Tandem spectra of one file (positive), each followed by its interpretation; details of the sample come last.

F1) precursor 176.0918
strong (>30%): 132.1018 [C6H14NO2+] 158.0811 [C7H12NO3+] 176.0918 [C7H14NO4+ precursor]
medium (5-30%): 88.0757 [C4H10NO+] 98.0600 [C5H8NO+] 100.0756 [C5H10NO+] 102.0913 [C5H12NO+] 112.0755 [C6H10NO+] 114.0550 [C5H8NO2+] 114.0913 [C6H12NO+] 116.0705 [C5H10NO2+] 140.0707 [C7H10NO2+] 158.1174 159.0759
Best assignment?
Likely formula C7H13NO4 ([M+H]+, ion C7H14NO4+). Confidence 0.74. Retention time: 0.6 min.

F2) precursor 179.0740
strong (>30%): 117.0546 [C5H9O3+]
medium (5-30%): 75.0443 [C3H7O2+] 89.0232 [C3H5O3+] 99.0440 [C5H7O2+]
weak (<5%): 85.0285 87.0440 [C4H7O2+] 97.0284 105.0700 115.0390 120.0525 133.0648 137.0712 151.0752 162.0913
Which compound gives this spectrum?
Likely formula C7H15O3S ([M]+, ion C7H15O3S+). Confidence 0.85. Retention time: 0.6 min.
Structure candidates for C7H15O3S [M]+, most likely first: (4-carboxy-3-hydroxybutyl)-dimethylsulfanium, C[S+](C)CCC(O)CC(=O)O, p=0.41 | COC(=O)C(O)CC[S+](C)C (in silico), p=0.03 | none of these, p=0.56

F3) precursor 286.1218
strong (>30%): 169.0793 [C8H13N2S+] 244.1113 [C10H18N3O2S+] 286.1212 [C12H20N3O3S+ precursor]
medium (5-30%): 123.0916 [C7H11N2+] 152.1183 [C8H14N3+] 154.0559 156.0717 157.0795 [C7H13N2S+] 198.1063 [C9H16N3S+] 200.1217 [C9H18N3S+] 213.0692 [C9H13N2O2S+] 226.1437 [C12H20NO3+] 242.1321 [C11H20N3OS+]
weak (<5%): 240.1175 [C11H18N3OS+]
Best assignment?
Likely formula C12H19N3O3S ([M+H]+, ion C12H20N3O3S+). Confidence 0.80. Retention time: 0.7 min.
Structure candidates for C12H19N3O3S [M+H]+, most likely first: CSc1c(CC(C(=O)[O-])N(C)C(C)=O)[n+](C)cn1C (in silico), p=0.20 | none of these, p=0.80

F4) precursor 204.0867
strong (>30%): 126.0549 [C6H8NO2+] 138.0550 [C7H8NO2+] 144.0656 [C6H10NO3+]
medium (5-30%): 84.0445 [C4H6NO+] 96.0444 [C5H6NO+] 97.0284 [C5H5O2+] 98.0600 [C5H8NO+] 127.0391 [C6H7O3+] 168.0654 [C8H10NO3+] 186.0762 [C8H12NO4+] 204.0861 [C8H14NO5+ precursor]
weak (<5%): 99.0442 [C5H7O2+] 109.0284 [C6H5O2+] 114.0550 [C5H8NO2+]
What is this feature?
Level 2: N-acetylglucosamine | C8H15NO6 | [M+H-H2O]+ | C1(O)C(O)C(CO)OC(O)C1N=C(C)O The isomer N-Acetyl-D-Mannosamine (CC(O)=NC(C=O)C(O)C(O)C(O)CO) fits about as well. Belongs to Organic oxygen compounds > Organooxygen compounds. Retention time: 0.7 min.

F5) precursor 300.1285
strong (>30%): 85.0284 [C4H5O2+] 97.0284 [C5H5O2+] 115.0390 [C5H7O3+] 133.0495 [C5H9O4+]
medium (5-30%): 103.0388 [C4H7O3+] 127.0382 [C6H7O3+] 150.0762 [C5H12NO4+] 157.0496 [C7H9O4+] 169.0498 [C8H9O4+] 187.0597 [C8H11O5+] 211.0602 [C10H11O5+] 229.0710 [C10H13O6+] 247.0804 [C10H15O7+] 265.0907
What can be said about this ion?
Likely formula C10H18O9 ([M+NH4]+, ion C10H22NO9+). Confidence 0.91. Retention time: 0.8 min.

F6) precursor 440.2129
strong (>30%): 250.1648 [C11H24NO5+] 396.2228 [C17H34NO9+] 440.2133 [C18H34NO11+ precursor]
medium (5-30%): 85.0285 [C4H5O2+] 87.0441 [C4H7O2+] 97.0285 [C5H5O2+] 99.0442 [C5H7O2+] 162.1126 [C7H16NO3+] 308.1703 [C13H26NO7+]
weak (<5%): 127.0391 [C6H7O3+] 129.0546 [C6H9O3+] 138.0549 294.1547 [C12H24NO7+] 380.1942
What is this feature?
Formula only (level 4): ion C18H34NO11+; adduct uncertain. Retention time: 0.9 min.

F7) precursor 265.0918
strong (>30%): 85.0285 [C4H5O2+] 97.0284 [C5H5O2+] 115.0390 [C5H7O3+] 133.0495 [C5H9O4+]
medium (5-30%): 87.0441 [C4H7O2+] 99.0440 [C5H7O2+] 103.0389 [C4H7O3+] 127.0387 [C6H7O3+] 139.0389 [C7H7O3+] 157.0495 [C7H9O4+] 169.0494 [C8H9O4+] 187.0599 [C8H11O5+] 229.0710 [C10H13O6+] 247.1088
What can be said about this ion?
Ion formula C10H17O8+; adduct and structure open. Confidence 0.99. Retention time: 0.9 min.

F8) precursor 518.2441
strong (>30%): 87.0441 [C4H7O2+] 97.0283 [C5H5O2+] 109.0285 [C6H5O2+] 111.0440 [C6H7O2+] 209.1019 [C8H17O6+]
medium (5-30%): 81.0337 [C5H5O+] 85.0285 [C4H5O2+] 113.0596 [C6H9O2+] 115.0390 [C5H7O3+] 127.0387 [C6H7O3+] 129.0547 [C6H9O3+] 141.0545 [C7H9O3+] 159.0656 [C7H11O4+] 225.0753 [C11H13O5+]
What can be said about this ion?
Likely formula C20H36O14 ([M+NH4]+, ion C20H40NO14+). Likely class: Organooxygen compounds. Confidence 0.97. Retention time: 1.0 min.

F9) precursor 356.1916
strong (>30%): 83.0492 [C5H7O+] 85.0285 [C4H5O2+] 87.0440 [C4H7O2+] 97.0284 [C5H5O2+] 99.0441 [C5H7O2+] 111.0439 [C6H7O2+] 127.0392 [C6H7O3+] 129.0545 [C6H9O3+] 143.0704 [C7H11O3+] 239.0550 320.0784 338.0880 339.1176
medium (5-30%): 338.1593
Annotation?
Ion formula C14H30NO9+; adduct and structure open. Confidence 0.91. Retention time: 1.2 min.

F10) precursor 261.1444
strong (>30%): 125.0708 [C6H9N2O+] 139.0864 [C7H11N2O+] 201.1231 [C9H17N2O3+] 219.1340 [C9H19N2O4+]
medium (5-30%): 95.0491 [C6H7O+] 140.0705 [C7H10NO2+] 149.0709 [C8H9N2O+] 163.0865 [C9H11N2O+] 167.0812 [C8H11N2O2+] 181.0970 [C9H13N2O2+] 243.1329 261.1432 [C11H21N2O5+ precursor]
weak (<5%): 83.0494 183.1131
Best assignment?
Ion formula C11H21N2O5+; adduct and structure open. Confidence 0.98. Retention time: 1.2 min.

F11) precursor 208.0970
strong (>30%): 190.0863 [C11H12NO2+] 208.0967 [C11H14NO3+ precursor]
medium (5-30%): 99.0441 [C5H7O2+] 111.0440 [C6H7O2+] 162.0915 [C10H12NO+] 193.0958
weak (<5%): 81.0335 [C5H5O+] 113.0597 141.0542 147.0679 148.0757 [C9H10NO+] 159.0654 173.0810 190.1225
Identity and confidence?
Likely formula C11H13NO3 ([M+H]+, ion C11H14NO3+). Confidence 0.77. Retention time: 1.8 min.

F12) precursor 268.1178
strong (>30%): 250.1071 [C13H16NO4+] 268.1182 [C13H18NO5+ precursor]
medium (5-30%): 176.1067 [C11H14NO+] 204.1022 [C12H14NO2+] 206.1171 [C12H16NO2+] 208.1326 222.1120 [C12H16NO3+] 222.1481 224.1182 232.0968 [C13H14NO3+] 250.1443
weak (<5%): 111.0443 [C6H7O2+] 190.0863 250.0675
What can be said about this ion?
Likely formula C13H17NO5 ([M+H]+, ion C13H18NO5+). Confidence 0.95. Retention time: 1.9 min.

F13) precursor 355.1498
strong (>30%): 281.1129 [C13H17N2O5+] 337.1393 [C16H21N2O6+] 355.1504 [C16H23N2O7+ precursor]
medium (5-30%): 111.0441 [C6H7O2+] 223.1083 [C11H15N2O3+] 235.1094 291.1332 [C15H19N2O4+] 293.1492 [C15H21N2O4+] 319.1284 [C16H19N2O5+] 337.0997 338.1250
weak (<5%): 275.1379 309.1056 319.0886
Which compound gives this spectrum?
Likely formula C16H22N2O7 ([M+H]+, ion C16H23N2O7+). Confidence 0.79. Retention time: 2.1 min.

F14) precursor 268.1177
strong (>30%): 250.1066 [C13H16NO4+] 268.1179 [C13H18NO5+ precursor]
medium (5-30%): 162.0911 [C10H12NO+] 176.1071 [C11H14NO+] 190.0861 [C11H12NO2+] 204.1022 [C12H14NO2+] 222.1122 [C12H16NO3+] 232.0964 [C13H14NO3+] 250.1482 250.1772
weak (<5%): 206.1173 208.0969 222.1486 250.0702
Annotation?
Likely formula C13H17NO5 ([M+H]+, ion C13H18NO5+). Confidence 0.91. Retention time: 2.3 min.

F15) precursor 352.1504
strong (>30%): 85.0285 [C4H5O2+] 95.0604 [C5H7N2+] 96.0444 [C5H6NO+] 113.0709 [C5H9N2O+] 125.0709 [C6H9N2O+] 137.0709 [C7H9N2O+] 138.0551 [C7H8NO2+] 155.0815 [C7H11N2O2+] 167.0815 [C8H11N2O2+] 174.1125 [C8H16NO3+] 196.1082 [C9H14N3O2+] 197.0921 [C9H13N2O3+] 334.1367
medium (5-30%): 143.0702 [C7H11O3+]
What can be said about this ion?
Ion formula C16H22N3O6+; adduct and structure open. Confidence 0.91. Retention time: 2.4 min.

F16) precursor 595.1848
strong (>30%): 595.1835 [C22H36NaO17+ precursor]
medium (5-30%): 201.0732 [C7H14NaO5+] 299.1096 [C12H20NaO7+] 347.1321 [C13H24NaO9+] 389.1407 [C15H26NaO10+] 461.1628 [C18H30NaO12+] 479.1742
weak (<5%): 97.0287 [C5H5O2+] 157.0114 [C4H6NaO5+] 257.0983 329.1209 [C13H22NaO8+] 359.1308 [C14H24NaO9+] 386.1052 431.1526 [C17H28NaO11+]
Identity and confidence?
Likely formula C22H36O17 ([M+Na]+, ion C22H36NaO17+). Likely class: Organooxygen compounds. Confidence 0.96. Retention time: 2.4 min.

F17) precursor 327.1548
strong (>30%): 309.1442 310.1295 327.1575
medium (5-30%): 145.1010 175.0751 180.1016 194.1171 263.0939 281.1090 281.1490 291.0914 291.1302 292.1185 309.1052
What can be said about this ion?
No confident match or formula. Retention time: 2.8 min.

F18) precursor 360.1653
strong (>30%): 219.1017 [C13H15O3+] 247.0965 [C14H15O4+] 261.1123 [C15H17O4+] 265.1074 [C14H17O5+] 279.1228 [C15H19O5+] 293.1020 [C15H17O6+] 297.1334 [C15H21O6+] 307.1174 [C16H19O6+] 325.1283 [C16H21O7+] 343.1392 [C16H23O8+]
medium (5-30%): 201.0910 [C13H13O2+] 233.1168 [C14H17O3+] 289.1072 [C16H17O5+] 307.1534
What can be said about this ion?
Likely formula C16H22O8 ([M+NH4]+, ion C16H26NO8+). Confidence 0.99. Retention time: 4.2 min.

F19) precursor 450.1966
strong (>30%): 111.0440 [C6H7O2+] 118.0861 450.1991 [C19H32NO11+ precursor]
medium (5-30%): 83.0495 [C5H7O+] 95.0490 [C6H7O+] 101.0597 [C5H9O2+] 109.0652 [C7H9O+] 137.0596 [C8H9O2+] 153.0547 [C8H9O3+] 164.0703 [C9H10NO2+] 167.0701 [C9H11O3+] 179.0712 [C10H11O3+] 287.1122 [C13H19O7+] 418.1696 [C18H28NO10+]
Annotation?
Best ion formula, uncertain: C19H32NO11+. Confidence 0.84. Retention time: 4.3 min.

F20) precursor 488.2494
strong (>30%): 96.0808 [C6H10N+] 187.0603 [C8H11O5+] 470.2395 [C23H36NO9+] 488.2501 [C23H38NO10+ precursor]
medium (5-30%): 79.0544 [C6H7+] 95.0493 [C6H7O+] 97.0648 [C6H9O+] 111.0440 [C6H7O2+] 114.0914 [C6H12NO+] 199.0604 [C9H11O5+] 233.1174 [C14H17O3+] 311.1517 382.1868 [C19H28NO7+] 435.1662
Best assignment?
Ion formula C23H38NO10+; adduct and structure open. Confidence 0.98. Retention time: 5.2 min.

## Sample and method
Source given for the study: environmental samples
Instrument: Q Exactive
Preparation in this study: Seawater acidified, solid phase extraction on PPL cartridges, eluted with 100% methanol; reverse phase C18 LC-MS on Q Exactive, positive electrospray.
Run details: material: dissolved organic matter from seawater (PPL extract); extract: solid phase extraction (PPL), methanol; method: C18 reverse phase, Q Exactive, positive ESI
Data set: Lab ETNP 2017 and 2018
Keywords: DOM, marine metabolomes
